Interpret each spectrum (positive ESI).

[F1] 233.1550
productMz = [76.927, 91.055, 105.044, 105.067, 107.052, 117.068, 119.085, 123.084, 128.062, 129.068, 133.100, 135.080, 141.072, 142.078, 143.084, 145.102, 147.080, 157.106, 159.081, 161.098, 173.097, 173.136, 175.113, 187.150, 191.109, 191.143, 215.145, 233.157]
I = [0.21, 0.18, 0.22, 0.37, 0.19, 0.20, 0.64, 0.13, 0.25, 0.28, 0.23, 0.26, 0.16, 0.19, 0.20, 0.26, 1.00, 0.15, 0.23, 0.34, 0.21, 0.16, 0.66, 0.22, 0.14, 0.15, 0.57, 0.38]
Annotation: The ion is C15H21O2+. Class: Prenol lipids. Estimated probability 0.99. tR 2.5 min.
Ranked candidates for C15H22O3 [M+H-H2O]+: Aerugidiol, CC1=CC(=O)C(=C(C)C)CC2C(C)(O)CCC12O, p=0.20 | not listed, p=0.80

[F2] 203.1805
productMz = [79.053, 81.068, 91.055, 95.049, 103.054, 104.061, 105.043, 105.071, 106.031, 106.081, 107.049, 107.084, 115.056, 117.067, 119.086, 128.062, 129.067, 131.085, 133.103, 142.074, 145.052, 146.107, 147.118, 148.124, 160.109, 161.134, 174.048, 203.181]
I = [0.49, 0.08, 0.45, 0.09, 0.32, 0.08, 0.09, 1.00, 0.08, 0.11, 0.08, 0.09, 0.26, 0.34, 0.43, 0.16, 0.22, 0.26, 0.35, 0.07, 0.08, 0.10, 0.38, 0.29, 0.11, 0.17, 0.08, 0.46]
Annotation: The ion is C15H23+. Estimated probability 0.98. tR 2.9 min.

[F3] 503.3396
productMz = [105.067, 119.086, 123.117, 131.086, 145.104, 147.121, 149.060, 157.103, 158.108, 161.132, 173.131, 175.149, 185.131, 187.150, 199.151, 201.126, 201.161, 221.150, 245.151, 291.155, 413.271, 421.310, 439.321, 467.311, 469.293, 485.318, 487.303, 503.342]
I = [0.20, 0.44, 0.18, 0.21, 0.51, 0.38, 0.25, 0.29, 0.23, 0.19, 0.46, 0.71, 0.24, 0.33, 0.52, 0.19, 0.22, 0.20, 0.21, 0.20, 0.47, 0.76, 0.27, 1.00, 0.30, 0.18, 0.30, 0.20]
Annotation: The ion is C30H47O6+. Estimated probability 0.97. tR 3.1 min.
Ranked candidates for C30H46O6 [M+H]+: ilexgeninA, CC1CCC2(C(=O)O)CCC3(C)C(=CCC4C5(C)CCC(O)C(C)(C(=O)O)C5CCC43C)C2C1(C)O, p=0.07 | 1-Hydroxy-2-oxopomolic acid, CC1CCC2(C(=O)O)CCC3(C)C(=CCC4C5(C)C(O)C(=O)C(O)C(C)(C)C5CCC43C)C2C1(C)O, p=0.05 | not listed, p=0.88

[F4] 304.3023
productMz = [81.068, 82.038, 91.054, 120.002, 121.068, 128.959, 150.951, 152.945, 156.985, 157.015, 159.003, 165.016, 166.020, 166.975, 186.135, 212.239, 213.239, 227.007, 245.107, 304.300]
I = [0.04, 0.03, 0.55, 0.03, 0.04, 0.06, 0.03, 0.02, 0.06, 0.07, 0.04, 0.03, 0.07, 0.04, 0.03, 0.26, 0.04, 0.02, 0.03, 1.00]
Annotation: The ion is C21H38N+. Class: Benzene and substituted derivatives. Estimated probability 0.96. tR 3.7 min.

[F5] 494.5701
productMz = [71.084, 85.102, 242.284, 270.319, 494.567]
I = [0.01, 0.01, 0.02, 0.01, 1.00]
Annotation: The ion is C34H72N+. Class: Organonitrogen compounds. Estimated probability 1.00. tR 5.2 min.

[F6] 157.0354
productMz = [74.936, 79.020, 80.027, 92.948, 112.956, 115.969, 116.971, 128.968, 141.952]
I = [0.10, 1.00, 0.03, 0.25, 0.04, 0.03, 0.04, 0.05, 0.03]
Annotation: The ion is C4H13O2S2+. Estimated probability 0.97. tR 6.2 min.

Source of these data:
Mass spectrometer: Maxis II HD Bruker q-TOF
Sample: run type: standard
Data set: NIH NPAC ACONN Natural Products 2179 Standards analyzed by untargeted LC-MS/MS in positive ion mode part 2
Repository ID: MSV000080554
